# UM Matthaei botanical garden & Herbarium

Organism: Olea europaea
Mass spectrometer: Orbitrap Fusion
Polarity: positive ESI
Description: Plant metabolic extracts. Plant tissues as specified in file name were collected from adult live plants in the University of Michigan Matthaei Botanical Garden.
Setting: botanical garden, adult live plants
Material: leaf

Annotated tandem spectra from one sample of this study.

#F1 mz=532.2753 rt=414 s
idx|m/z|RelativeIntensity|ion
1|151.0390|1000|C8H7O3+
2|207.1015|752|C12H15O3+
3|165.0546|561|C9H9O3+
4|193.0496|491|C10H9O4+
5|267.1226|432|C14H19O5+
6|199.0964|376|C10H15O4+
7|331.1176|359|
8|447.2008|339|C24H31O8+
9|281.1383|195|C15H21O5+
10|249.1120|122|C14H17O4+
Which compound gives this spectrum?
Likely formula C25H38O11 ([M+NH4]+, ion C25H42NO11+). Class: Prenol lipids.
Candidates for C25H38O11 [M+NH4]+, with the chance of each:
CC=C1C(OC2OC(CO)C(O)C(O)C2O)OC=C(C(=O)OC)C1CC(=O)OCCC1CCCCC1 (0.18)
other (0.82)

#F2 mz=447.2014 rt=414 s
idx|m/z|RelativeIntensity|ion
1|151.0390|1000|C8H7O3+
2|207.1015|356|C12H15O3+
3|95.0496|174|C6H7O+
4|123.0442|103|C7H7O2+
5|193.0495|85|C10H9O4+
6|199.0967|70|C10H15O4+
7|249.1120|34|
8|57.0707|33|
What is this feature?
Composition C24H31O8+; not identified further.

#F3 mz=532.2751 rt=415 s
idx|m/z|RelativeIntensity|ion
1|151.0390|1000|C8H7O3+
2|207.1015|791|C12H15O3+
3|165.0546|509|C9H9O3+
4|193.0495|498|C10H9O4+
5|267.1225|424|C14H19O5+
6|199.0965|361|C10H15O4+
7|331.1173|357|
8|447.2010|356|C24H31O8+
9|281.1382|208|C15H21O5+
10|249.1120|143|C14H17O4+
What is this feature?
Likely formula C25H38O11 ([M+NH4]+, ion C25H42NO11+). Class: Prenol lipids.
Candidates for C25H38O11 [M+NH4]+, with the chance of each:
CC=C1C(OC2OC(CO)C(O)C(O)C2O)OC=C(C(=O)OC)C1CC(=O)OCCC1CCCCC1 (0.18)
other (0.82)

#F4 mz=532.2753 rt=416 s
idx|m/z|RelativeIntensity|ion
1|151.0390|1000|C8H7O3+
2|207.1016|868|C12H15O3+
3|267.1226|506|C14H19O5+
4|193.0495|496|C10H9O4+
5|165.0546|463|C9H9O3+
6|447.2012|431|C24H31O8+
7|199.0965|344|C10H15O4+
8|331.1174|318|
9|281.1384|259|C15H21O5+
10|249.1121|173|C14H17O4+
Which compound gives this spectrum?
Likely formula C25H38O11 ([M+NH4]+, ion C25H42NO11+). Class: Prenol lipids.
Candidates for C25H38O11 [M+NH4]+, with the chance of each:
CC=C1C(OC2OC(CO)C(O)C(O)C2O)OC=C(C(=O)OC)C1CC(=O)OCCC1CCCCC1 (0.18)
other (0.82)

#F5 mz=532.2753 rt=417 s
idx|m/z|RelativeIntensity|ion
1|151.0390|1000|C8H7O3+
2|207.1016|821|C12H15O3+
3|193.0497|545|C10H9O4+
4|165.0546|456|C9H9O3+
5|447.2008|453|C24H31O8+
6|267.1227|442|C14H19O5+
7|199.0964|364|C10H15O4+
8|331.1175|321|
9|281.1381|231|C15H21O5+
10|249.1119|162|C14H17O4+
Annotation?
Likely formula C25H38O11 ([M+NH4]+, ion C25H42NO11+). Class: Prenol lipids.
Candidates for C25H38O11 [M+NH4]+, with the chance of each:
CC=C1C(OC2OC(CO)C(O)C(O)C2O)OC=C(C(=O)OC)C1CC(=O)OCCC1CCCCC1 (0.18)
other (0.82)

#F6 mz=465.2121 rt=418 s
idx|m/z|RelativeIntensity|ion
1|151.0390|1000|C8H7O3+
2|207.1015|475|C12H15O3+
3|193.0496|250|C10H9O4+
4|95.0495|117|C6H7O+
5|199.0960|100|C10H15O4+
6|123.0443|90|C7H7O2+
7|137.0598|67|
8|267.1228|66|C14H19O5+
9|167.0705|54|C9H11O3+
10|285.1319|53|
Best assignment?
Composition C24H33O9+; not identified further. Class: Prenol lipids.

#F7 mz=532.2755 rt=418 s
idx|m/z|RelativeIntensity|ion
1|151.0390|1000|C8H7O3+
2|207.1017|890|C12H15O3+
3|165.0547|546|C9H9O3+
4|267.1221|496|C14H19O5+
5|193.0494|486|C10H9O4+
6|447.2008|404|C24H31O8+
7|331.1178|368|
8|199.0967|299|C10H15O4+
9|281.1383|258|C15H21O5+
10|225.0758|172|C11H13O5+
Identity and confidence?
Likely formula C25H38O11 ([M+NH4]+, ion C25H42NO11+). Class: Prenol lipids.
Candidates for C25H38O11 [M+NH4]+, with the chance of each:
CC=C1C(OC2OC(CO)C(O)C(O)C2O)OC=C(C(=O)OC)C1CC(=O)OCCC1CCCCC1 (0.18)
other (0.82)

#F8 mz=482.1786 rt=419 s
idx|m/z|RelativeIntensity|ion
1|286.1048|1000|C14H17NNaO4+
2|242.1150|577|C13H17NNaO2+
3|264.1228|189|C14H18NO4+
4|482.1786|115|C24H29NNaO8+ (precursor)
5|186.0526|41|C9H9NNaO2+
Best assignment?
Likely formula C24H29NO8 ([M+Na]+, ion C24H29NNaO8+).

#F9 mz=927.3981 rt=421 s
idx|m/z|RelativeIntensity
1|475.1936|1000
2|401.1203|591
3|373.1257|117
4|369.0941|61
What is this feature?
Unknown.

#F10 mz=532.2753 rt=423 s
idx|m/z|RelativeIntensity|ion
1|151.0390|1000|C8H7O3+
2|207.1015|869|C12H15O3+
3|193.0496|518|C10H9O4+
4|165.0546|484|C9H9O3+
5|267.1226|472|C14H19O5+
6|447.2011|396|C24H31O8+
7|199.0965|335|C10H15O4+
8|331.1173|304|
9|281.1384|247|C15H21O5+
10|249.1121|139|C14H17O4+
What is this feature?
Likely formula C25H38O11 ([M+NH4]+, ion C25H42NO11+). Class: Prenol lipids.
Candidates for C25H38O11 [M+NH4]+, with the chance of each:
CC=C1C(OC2OC(CO)C(O)C(O)C2O)OC=C(C(=O)OC)C1CC(=O)OCCC1CCCCC1 (0.18)
other (0.82)

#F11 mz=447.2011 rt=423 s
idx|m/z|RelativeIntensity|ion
1|151.0389|1000|C8H7O3+
2|207.1015|345|C12H15O3+
3|95.0495|166|C6H7O+
4|123.0442|119|C7H7O2+
5|193.0495|84|C10H9O4+
6|199.0964|67|C10H15O4+
7|57.0707|31|
Annotation?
Composition C24H31O8+; not identified further.

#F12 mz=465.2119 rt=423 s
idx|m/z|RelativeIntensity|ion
1|151.0389|1000|C8H7O3+
2|207.1015|467|C12H15O3+
3|193.0495|238|C10H9O4+
4|95.0495|132|C6H7O+
5|123.0442|111|C7H7O2+
6|199.0965|92|C10H15O4+
7|249.1119|58|C14H17O4+
8|267.1228|50|C14H19O5+
9|447.2014|40|C24H31O8+
10|57.0707|32|
Best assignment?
Composition C24H33O9+; not identified further. Class: Prenol lipids.

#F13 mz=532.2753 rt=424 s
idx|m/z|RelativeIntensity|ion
1|151.0389|1000|C8H7O3+
2|207.1015|930|C12H15O3+
3|165.0546|556|C9H9O3+
4|193.0494|512|C10H9O4+
5|267.1226|488|C14H19O5+
6|447.2011|398|C24H31O8+
7|199.0964|338|C10H15O4+
8|331.1175|306|
9|281.1382|256|C15H21O5+
10|249.1120|181|C14H17O4+
Best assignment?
Likely formula C25H38O11 ([M+NH4]+, ion C25H42NO11+). Class: Prenol lipids.
Candidates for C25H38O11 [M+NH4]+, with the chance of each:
CC=C1C(OC2OC(CO)C(O)C(O)C2O)OC=C(C(=O)OC)C1CC(=O)OCCC1CCCCC1 (0.18)
other (0.82)

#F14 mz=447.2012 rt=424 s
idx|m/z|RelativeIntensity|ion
1|151.0390|1000|C8H7O3+
2|207.1015|354|C12H15O3+
3|95.0496|162|C6H7O+
4|123.0442|105|C7H7O2+
5|193.0494|88|C10H9O4+
6|199.0965|63|C10H15O4+
7|57.0707|36|
What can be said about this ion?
Composition C24H31O8+; not identified further.

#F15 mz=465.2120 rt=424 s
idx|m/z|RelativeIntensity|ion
1|151.0390|1000|C8H7O3+
2|207.1015|495|C12H15O3+
3|193.0494|222|C10H9O4+
4|95.0496|116|C6H7O+
5|123.0441|105|C7H7O2+
6|199.0964|75|C10H15O4+
7|267.1228|63|C14H19O5+
8|249.1129|46|C14H17O4+
9|137.0594|33|
10|57.0706|32|
Identity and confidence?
Composition C24H33O9+; not identified further. Class: Prenol lipids.

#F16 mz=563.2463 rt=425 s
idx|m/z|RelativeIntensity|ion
1|563.2463|1000|C27H40NaO11+ (precursor)
2|457.1831|155|C23H30NaO8+
3|373.1251|43|C18H22NaO7+
4|401.1199|42|C19H22NaO8+
5|299.0883|41|C15H16NaO5+
6|489.1739|30|C23H30NaO10+
7|405.1506|28|
8|137.0598|26|
9|213.1099|23|C9H18NaO4+
10|491.1910|21|
Best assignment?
Likely formula C27H40O11 ([M+Na]+, ion C27H40NaO11+).

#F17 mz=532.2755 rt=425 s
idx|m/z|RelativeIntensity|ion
1|151.0390|1000|C8H7O3+
2|207.1016|846|C12H15O3+
3|193.0494|631|C10H9O4+
4|165.0547|532|C9H9O3+
5|267.1228|470|C14H19O5+
6|447.2013|400|C24H31O8+
7|199.0964|331|C10H15O4+
8|281.1388|313|C15H21O5+
9|331.1173|299|
10|249.1121|186|C14H17O4+
What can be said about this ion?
Likely formula C25H38O11 ([M+NH4]+, ion C25H42NO11+). Class: Prenol lipids.
Candidates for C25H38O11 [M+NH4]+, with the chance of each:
CC=C1C(OC2OC(CO)C(O)C(O)C2O)OC=C(C(=O)OC)C1CC(=O)OCCC1CCCCC1 (0.18)
other (0.82)

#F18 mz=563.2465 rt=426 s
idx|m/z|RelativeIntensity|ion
1|563.2465|1000|C27H40NaO11+ (precursor)
2|457.1828|226|C23H30NaO8+
3|405.1509|78|C19H26NaO8+
4|299.0883|65|C15H16NaO5+
5|321.1308|32|C15H22NaO6+
6|373.1248|28|C18H22NaO7+
7|401.1222|26|
8|137.0595|19|
9|491.1900|15|
10|129.0519|12|C4H10NaO3+
Annotation?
Likely formula C27H40O11 ([M+Na]+, ion C27H40NaO11+).

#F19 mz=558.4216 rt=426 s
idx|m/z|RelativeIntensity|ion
1|59.0499|1000|C3H7O+
2|117.0912|609|C6H13O2+
3|137.0597|395|
4|175.1329|213|C9H19O3+
5|233.1751|78|C12H25O4+
6|115.0755|57|C6H11O2+
7|57.0343|57|C3H5O+
8|99.0811|33|
9|165.0553|30|
Best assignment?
[M+NH4]+ of C27H56O10: PPG (9), CC(O)COC(C)COC(C)COC(C)COC(C)COC(C)COC(C)COC(C)COC(C)CO. Class: Organooxygen compounds.
Candidates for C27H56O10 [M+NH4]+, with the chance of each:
PPG (9), CC(O)COC(C)COC(C)COC(C)COC(C)COC(C)COC(C)COC(C)COC(C)CO (0.94)
other (0.06)

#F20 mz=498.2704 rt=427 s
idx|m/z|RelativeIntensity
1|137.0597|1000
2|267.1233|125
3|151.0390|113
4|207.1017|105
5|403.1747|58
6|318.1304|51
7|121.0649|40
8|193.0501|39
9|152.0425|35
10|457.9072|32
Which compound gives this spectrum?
Unassigned.

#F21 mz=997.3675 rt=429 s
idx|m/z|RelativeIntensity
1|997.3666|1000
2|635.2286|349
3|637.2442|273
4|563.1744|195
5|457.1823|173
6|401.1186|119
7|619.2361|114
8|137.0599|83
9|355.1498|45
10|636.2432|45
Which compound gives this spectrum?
Unassigned.

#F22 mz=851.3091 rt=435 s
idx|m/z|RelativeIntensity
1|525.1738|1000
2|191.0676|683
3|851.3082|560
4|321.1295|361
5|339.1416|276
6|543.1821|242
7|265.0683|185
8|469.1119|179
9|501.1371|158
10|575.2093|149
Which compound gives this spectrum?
No annotation.

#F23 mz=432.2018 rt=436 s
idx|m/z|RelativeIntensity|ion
1|222.0760|1000|C11H12NO4+
2|236.0916|616|C12H14NO4+
3|432.2018|555|C23H30NO7+ (precursor)
4|137.0597|186|
5|178.0862|153|C10H12NO2+
6|164.0707|132|C9H10NO2+
7|358.1282|124|C19H20NO6+
8|204.0657|71|C11H10NO3+
What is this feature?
Composition C23H30NO7+; not identified further.

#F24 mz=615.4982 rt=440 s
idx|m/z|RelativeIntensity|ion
1|615.4979|1000|C39H67O5+ (precursor)
2|95.0860|227|C7H11+
3|337.2735|218|C21H37O3+
4|261.2206|171|C18H29O+
5|81.0704|165|C6H9+
6|597.4854|134|
7|335.2576|129|C21H35O3+
8|121.1013|123|C9H13+
9|109.1016|116|C8H13+
10|135.1168|108|C10H15+
What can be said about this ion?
Likely formula C39H66O5 ([M+H]+, ion C39H67O5+). Class: Glycerolipids.

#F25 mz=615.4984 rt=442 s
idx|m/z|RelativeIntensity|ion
1|615.4978|1000|C39H67O5+ (precursor)
2|337.2732|253|C21H37O3+
3|95.0859|231|C7H11+
4|261.2210|199|C18H29O+
5|335.2576|178|C21H35O3+
6|81.0704|150|C6H9+
7|597.4865|126|C39H65O4+
8|109.1014|126|C8H13+
9|67.0549|122|C5H7+
10|121.1012|114|C9H13+
What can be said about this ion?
Composition C39H67O5+; not identified further. Class: Glycerolipids.

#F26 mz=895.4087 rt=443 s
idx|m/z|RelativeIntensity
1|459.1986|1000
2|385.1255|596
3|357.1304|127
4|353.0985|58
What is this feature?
Not annotated.

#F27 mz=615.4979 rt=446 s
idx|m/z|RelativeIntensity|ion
1|615.4974|1000|C39H67O5+ (precursor)
2|337.2732|208|C21H37O3+
3|95.0860|183|C7H11+
4|261.2214|159|C18H29O+
5|81.0705|152|C6H9+
6|597.4863|152|C39H65O4+
7|109.1014|151|C8H13+
8|335.2582|130|C21H35O3+
9|121.1013|106|C9H13+
10|135.1168|102|C10H15+
Which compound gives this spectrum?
Composition C39H67O5+; not identified further. Class: Glycerolipids.

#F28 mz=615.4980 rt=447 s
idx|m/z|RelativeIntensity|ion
1|615.4977|1000|C39H67O5+ (precursor)
2|337.2736|211|C21H37O3+
3|95.0859|200|C7H11+
4|81.0705|168|C6H9+
5|261.2209|164|C18H29O+
6|335.2576|152|C21H35O3+
7|109.1015|131|C8H13+
8|597.4871|128|C39H65O4+
9|121.1011|114|C9H13+
10|149.1324|92|C11H17+
Best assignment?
Likely formula C39H66O5 ([M+H]+, ion C39H67O5+). Class: Glycerolipids.

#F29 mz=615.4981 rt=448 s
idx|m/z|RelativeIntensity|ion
1|615.4975|1000|C39H67O5+ (precursor)
2|337.2732|198|C21H37O3+
3|95.0859|171|C7H11+
4|81.0704|171|C6H9+
5|261.2212|166|C18H29O+
6|335.2577|151|C21H35O3+
7|597.4883|144|C39H65O4+
8|109.1014|141|C8H13+
9|121.1013|114|C9H13+
10|135.1169|105|C10H15+
Annotation?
Likely formula C39H66O5 ([M+H]+, ion C39H67O5+). Class: Glycerolipids.

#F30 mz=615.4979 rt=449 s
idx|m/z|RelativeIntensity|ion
1|615.4976|1000|C39H67O5+ (precursor)
2|337.2735|208|C21H37O3+
3|261.2213|176|C18H29O+
4|95.0860|167|C7H11+
5|81.0704|166|C6H9+
6|335.2573|160|C21H35O3+
7|597.4869|156|C39H65O4+
8|109.1014|139|C8H13+
9|121.1013|117|C9H13+
10|135.1169|99|C10H15+
Which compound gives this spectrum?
Likely formula C39H66O5 ([M+H]+, ion C39H67O5+). Class: Glycerolipids.

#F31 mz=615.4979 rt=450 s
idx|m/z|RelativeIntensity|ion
1|615.4976|1000|C39H67O5+ (precursor)
2|337.2730|181|C21H37O3+
3|95.0859|163|C7H11+
4|81.0705|157|C6H9+
5|261.2213|151|C18H29O+
6|597.4875|148|C39H65O4+
7|335.2578|135|C21H35O3+
8|109.1015|109|C8H13+
9|67.0550|102|C5H7+
10|121.1014|94|C9H13+
Identity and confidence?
Likely formula C39H66O5 ([M+H]+, ion C39H67O5+). Class: Glycerolipids.

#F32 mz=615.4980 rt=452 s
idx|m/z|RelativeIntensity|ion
1|615.4976|1000|C39H67O5+ (precursor)
2|337.2731|219|C21H37O3+
3|95.0860|169|C7H11+
4|81.0704|157|C6H9+
5|261.2214|156|C18H29O+
6|335.2576|143|C21H35O3+
7|597.4874|133|C39H65O4+
8|109.1014|132|C8H13+
9|121.1014|115|C9H13+
10|135.1170|113|C10H15+
Best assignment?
Likely formula C39H66O5 ([M+H]+, ion C39H67O5+). Class: Glycerolipids.

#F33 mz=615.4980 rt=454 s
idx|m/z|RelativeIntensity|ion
1|615.4974|1000|C39H67O5+ (precursor)
2|337.2734|205|C21H37O3+
3|95.0859|179|C7H11+
4|261.2214|168|C18H29O+
5|597.4868|161|C39H65O4+
6|335.2580|147|C21H35O3+
7|81.0704|144|C6H9+
8|109.1015|124|C8H13+
9|135.1170|107|C10H15+
10|149.1325|105|C11H17+
Best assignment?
Composition C39H67O5+; not identified further. Class: Glycerolipids.

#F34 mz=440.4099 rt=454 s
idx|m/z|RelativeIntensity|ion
1|440.4096|1000|C27H54NO3+ (precursor)
2|340.3208|572|C21H42NO2+
3|283.2630|156|C18H35O2+
4|300.2894|118|C18H38NO2+
5|62.0608|62|C2H8NO+
6|102.0918|35|C5H12NO+
7|123.1170|25|C9H15+
8|85.0653|23|C5H9O+
Best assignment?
Likely formula C27H53NO3 ([M+H]+, ion C27H54NO3+). Class: Fatty Acyls.
Candidates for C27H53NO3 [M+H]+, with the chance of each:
CCCCCCCCCCCCCCCC(=O)OCCN1C(C)(C)CC(O)CC1(C)C (in silico) (0.20)
other (0.80)

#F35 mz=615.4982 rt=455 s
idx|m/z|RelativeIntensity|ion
1|615.4976|1000|C39H67O5+ (precursor)
2|337.2734|197|C21H37O3+
3|95.0860|163|C7H11+
4|81.0705|147|C6H9+
5|261.2212|141|C18H29O+
6|597.4869|137|C39H65O4+
7|109.1017|130|C8H13+
8|335.2580|130|C21H35O3+
9|121.1013|116|C9H13+
10|147.1170|102|C11H15+
Best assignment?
Likely formula C39H66O5 ([M+H]+, ion C39H67O5+). Class: Glycerolipids.

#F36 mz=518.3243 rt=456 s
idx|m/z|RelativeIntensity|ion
1|184.0733|1000|C5H15NO4P+
2|104.1073|778|C5H14NO+
3|518.3242|214|C26H49NO7P+ (precursor)
4|500.3135|84|C26H47NO6P+
5|86.0969|83|C5H12N+
What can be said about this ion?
Fragments are those of a lysophosphatidylcholine. Mass fits LPC 18:3, C26H48NO7P, as [M+H]+.

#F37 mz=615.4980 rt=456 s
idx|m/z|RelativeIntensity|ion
1|615.4978|1000|C39H67O5+ (precursor)
2|337.2738|199|C21H37O3+
3|95.0859|187|C7H11+
4|261.2215|186|C18H29O+
5|81.0705|167|C6H9+
6|597.4874|149|C39H65O4+
7|109.1014|149|C8H13+
8|335.2580|138|C21H35O3+
9|121.1013|113|C9H13+
10|259.2054|96|C18H27O+
Best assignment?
Composition C39H67O5+; not identified further. Class: Glycerolipids.

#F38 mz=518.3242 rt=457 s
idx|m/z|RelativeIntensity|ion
1|184.0733|1000|C5H15NO4P+
2|104.1073|788|C5H14NO+
3|518.3235|231|C26H49NO7P+ (precursor)
4|500.3132|103|C26H47NO6P+
5|86.0970|68|C5H12N+
Best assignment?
lysophosphatidylcholine; LPC 18:3; C26H48NO7P; [M+H]+.
